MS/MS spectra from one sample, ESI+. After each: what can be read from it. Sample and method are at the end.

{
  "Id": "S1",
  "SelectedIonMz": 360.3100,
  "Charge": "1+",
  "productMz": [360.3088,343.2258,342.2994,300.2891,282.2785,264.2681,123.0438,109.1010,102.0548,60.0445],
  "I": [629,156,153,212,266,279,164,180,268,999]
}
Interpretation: Composition C20H42NO4+; not identified further. (p = 1.00). RT 6.3 min.

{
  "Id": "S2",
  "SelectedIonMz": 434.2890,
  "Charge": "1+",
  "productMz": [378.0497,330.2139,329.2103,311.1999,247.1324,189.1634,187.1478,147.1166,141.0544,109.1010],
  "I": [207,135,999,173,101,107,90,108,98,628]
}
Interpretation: C25H40NO5+; most likely C25H36O5 as [M+NH4]+. No structure assigned. Class: Prenol lipids. (p = 0.93). RT 6.4 min.

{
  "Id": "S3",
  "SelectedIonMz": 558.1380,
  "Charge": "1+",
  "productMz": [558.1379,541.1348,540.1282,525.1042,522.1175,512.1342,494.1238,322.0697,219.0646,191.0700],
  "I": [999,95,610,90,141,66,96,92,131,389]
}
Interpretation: C30H24NO10+; most likely C30H23NO10 as [M+H]+. No structure assigned. (p = 0.92). RT 6.4 min.

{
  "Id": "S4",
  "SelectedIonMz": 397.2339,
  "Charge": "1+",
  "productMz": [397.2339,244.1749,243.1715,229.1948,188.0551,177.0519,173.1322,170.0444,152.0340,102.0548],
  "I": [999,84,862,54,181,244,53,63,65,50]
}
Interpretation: Fragments: 243.1715 C15H24NaO+, 229.1948 C17H25+, 177.0519 C8H10NaO3+. C23H34NaO4+; most likely C23H34O4 as [M+Na]+. No structure assigned. Class: Prenol lipids. (p = 0.98). RT 6.4 min.

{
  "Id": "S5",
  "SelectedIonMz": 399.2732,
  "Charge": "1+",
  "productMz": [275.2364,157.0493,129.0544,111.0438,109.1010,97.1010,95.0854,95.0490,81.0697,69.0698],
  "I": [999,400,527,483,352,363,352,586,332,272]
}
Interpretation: Assigned ions: 275.2364 C19H31O+, 129.0544 C6H9O3+, 95.0490 C6H7O+. C22H39O6+; most likely C22H38O6 as [M+H]+. No structure assigned. (p = 0.78). RT 6.3 min.

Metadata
Sample origin: Alternaria
MS platform: Q Exactive
This injection: material: fungal culture extract; time: 3 weeks; method: C18 reverse phase, positive ESI, Q Exactive; extract: ethyl acetate
Data set: Chemical and Genetic Fungal Diversity
MassIVE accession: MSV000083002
